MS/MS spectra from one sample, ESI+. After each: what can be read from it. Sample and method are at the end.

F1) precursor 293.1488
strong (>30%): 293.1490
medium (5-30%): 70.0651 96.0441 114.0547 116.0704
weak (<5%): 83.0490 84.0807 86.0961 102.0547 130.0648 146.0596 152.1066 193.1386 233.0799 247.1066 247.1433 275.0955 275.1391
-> C15H21N2O4+; most likely C15H20N2O4 as [M+H]+. No structure assigned. (p = 0.84). It comes off at 8.5 min.
Peak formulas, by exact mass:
- 70.0651: C4H8N+
- 83.0490: C5H7O+
- 84.0807: C5H10N+
- 86.0961: C5H12N+
- 96.0441: C5H6NO+
- 102.0547: C4H8NO2+
- 114.0547: C5H8NO2+
- 116.0704: C5H10NO2+
- 130.0648: C9H8N+
- 146.0596: C9H8NO+
- 152.1066: C9H14NO+
- 233.0799: C13H13O4+ (C2H8N2 lost)
- 247.1066: C13H15N2O3+ (C2H6O lost)
- 247.1433: C14H19N2O2+ (CH2O2 lost)
- 275.1391: C15H19N2O3+ (H2O lost)
- 293.1490: C15H21N2O4+ precursor

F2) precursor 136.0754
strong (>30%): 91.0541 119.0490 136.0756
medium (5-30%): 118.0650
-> The ion is C8H10NO+. (p = 1.00). It comes off at 8.5 min.
Peak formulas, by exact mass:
- 91.0541: C7H7+ (CH3NO lost)
- 118.0650: C8H8N+ (H2O lost)
- 119.0490: C8H7O+ (NH3 lost)
- 136.0756: C8H10NO+ precursor

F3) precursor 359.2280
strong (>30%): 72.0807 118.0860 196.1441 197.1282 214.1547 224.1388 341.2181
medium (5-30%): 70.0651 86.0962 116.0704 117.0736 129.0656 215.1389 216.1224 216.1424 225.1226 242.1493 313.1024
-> C16H31N4O5+; most likely C16H30N4O5 as [M+H]+. No structure assigned. (p = 0.99). It comes off at 8.5 min.
Peak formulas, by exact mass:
- 70.0651: C4H8N+
- 72.0807: C4H10N+
- 86.0962: C5H12N+
- 116.0704: C5H10NO2+
- 118.0860: C5H12NO2+
- 129.0656: C5H9N2O2+
- 196.1441: C10H18N3O+
- 197.1282: C10H17N2O2+
- 214.1547: C10H20N3O2+
- 215.1389: C10H19N2O3+
- 216.1224: C10H18NO4+
- 224.1388: C11H18N3O2+
- 225.1226: C11H17N2O3+
- 242.1493: C11H20N3O3+
- 341.2181: C16H29N4O4+ (H2O lost)

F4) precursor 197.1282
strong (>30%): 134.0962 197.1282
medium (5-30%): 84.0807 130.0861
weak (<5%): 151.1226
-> The ion is C10H17N2O2+. (p = 1.00). It comes off at 8.5 min.
Peak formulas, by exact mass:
- 84.0807: C5H10N+
- 130.0861: C6H12NO2+ (C4H5N lost)
- 134.0962: C9H12N+ (CH5NO2 lost)
- 151.1226: C9H15N2+ (CH2O2 lost)
- 197.1282: C10H17N2O2+ precursor

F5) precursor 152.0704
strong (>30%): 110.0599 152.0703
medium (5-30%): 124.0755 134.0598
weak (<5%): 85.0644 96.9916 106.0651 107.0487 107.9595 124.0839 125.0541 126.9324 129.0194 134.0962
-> The ion is C8H10NO2+. (p = 1.00). It comes off at 8.6 min.
Peak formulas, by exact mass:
- 85.0644: C5H9O+ (C3HNO lost)
- 106.0651: C7H8N+ (CH2O2 lost)
- 107.0487: C7H7O+ (CH3NO lost)
- 110.0599: C6H8NO+ (C2H2O lost)
- 124.0755: C7H10NO+ (CO lost)
- 134.0598: C8H8NO+ (H2O lost)
- 152.0703: C8H10NO2+ precursor

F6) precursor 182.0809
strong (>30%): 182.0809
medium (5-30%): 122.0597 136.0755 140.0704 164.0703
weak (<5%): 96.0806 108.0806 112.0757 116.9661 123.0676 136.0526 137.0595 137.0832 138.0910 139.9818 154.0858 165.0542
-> The ion is C9H12NO3+. (p = 1.00). It comes off at 8.6 min.
Peak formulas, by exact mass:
- 96.0806: C6H10N+ (C3H2O3 lost)
- 108.0806: C7H10N+ (C2H2O3 lost)
- 112.0757: C6H10NO+ (C3H2O2 lost)
- 122.0597: C7H8NO+ (C2H4O2 lost)
- 123.0676: C7H9NO+•
- 136.0755: C8H10NO+ (CH2O2 lost)
- 137.0595: C8H9O2+ (CH3NO lost)
- 138.0910: C8H12NO+ (CO2 lost)
- 140.0704: C7H10NO2+ (C2H2O lost)
- 154.0858: C8H12NO2+ (CO lost)
- 164.0703: C9H10NO2+ (H2O lost)
- 165.0542: C9H9O3+ (NH3 lost)
- 182.0809: C9H12NO3+ precursor

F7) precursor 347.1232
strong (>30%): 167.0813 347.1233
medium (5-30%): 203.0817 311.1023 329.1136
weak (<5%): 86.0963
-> Best ion formula, uncertain: C17H19N2O6+. (p = 0.78). It comes off at 8.6 min.
Peak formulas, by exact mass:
- 86.0963: C5H12N+
- 167.0813: C8H11N2O2+
- 203.0817: C11H11N2O2+
- 311.1023: C17H15N2O4+ (2 H2O lost)
- 329.1136: C17H17N2O5+ (H2O lost)
- 347.1233: C17H19N2O6+ precursor

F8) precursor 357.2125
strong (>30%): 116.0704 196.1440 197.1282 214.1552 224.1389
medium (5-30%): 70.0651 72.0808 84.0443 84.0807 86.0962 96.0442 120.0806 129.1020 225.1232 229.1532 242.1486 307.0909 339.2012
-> C16H29N4O5+; most likely C16H28N4O5 as [M+H]+. No structure assigned. (p = 0.96). It comes off at 8.6 min.
Peak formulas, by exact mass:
- 70.0651: C4H8N+
- 72.0808: C4H10N+
- 84.0443: C4H6NO+
- 84.0807: C5H10N+
- 86.0962: C5H12N+
- 96.0442: C5H6NO+
- 116.0704: C5H10NO2+
- 120.0806: C8H10N+
- 129.1020: C6H13N2O+
- 196.1440: C10H18N3O+
- 197.1282: C10H17N2O2+
- 214.1552: C10H20N3O2+
- 224.1389: C11H18N3O2+
- 225.1232: C11H17N2O3+
- 242.1486: C11H20N3O3+
- 339.2012: C16H27N4O4+ (H2O lost)
Chance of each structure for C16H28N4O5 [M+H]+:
- Gln-Leu-Pro, CC(C)CC(NC(=O)C(N)CCC(N)=O)C(=O)N1CCCC1C(=O)O 0.46
- Gln-Ile-Pro, CCC(C)C(NC(=O)C(N)CCC(N)=O)C(=O)N1CCCC1C(=O)O 0.12
- not listed 0.42

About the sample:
Sample origin: Homo sapiens
Extract: wet
Treatment: omnivore diet
Method: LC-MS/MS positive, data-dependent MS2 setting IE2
Material: stool
Data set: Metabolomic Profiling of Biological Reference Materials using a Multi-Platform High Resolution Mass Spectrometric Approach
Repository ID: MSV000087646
